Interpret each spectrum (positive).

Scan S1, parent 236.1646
117.0701 6 C9H9+
133.0651 8 C9H9O+
147.0806 100 C10H11O+ (loss of C4H11NO)
159.0655 23
159.0803 5 C11H11O+ (loss of C3H11NO)
177.0549 27
177.0908 7 C11H13O2+ (loss of C3H9N)
236.1648 46 precursor
Annotation?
Composition C14H22NO2+; not identified further. (p = 0.99). Elutes at 1.7 min.

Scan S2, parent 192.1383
105.0699 14 C8H9+ (loss of C4H9NO)
133.0648 65 C9H9O+ (loss of C3H9N)
192.1383 100 precursor
Best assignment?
Composition C12H18NO+; not identified further. (p = 1.00). Elutes at 1.8 min.
Ranked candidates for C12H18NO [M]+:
  0.25 trimethyl-[2-(4-methylphenyl)-2-oxoethyl]azanium, Cc1ccc(C(=O)C[N+](C)(C)C)cc1
  0.75 not listed

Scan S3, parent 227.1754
100.1122 100 C6H14N+
209.1651 34 C12H21N2O+ (loss of H2O)
227.1756 50 precursor
What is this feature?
Composition C12H23N2O2+; not identified further. (p = 1.00). Elutes at 1.8 min.

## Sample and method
Instrument: Q Exactive
Run type: blank
Dataset: Moorea2021 Diel PearlJam Recharge
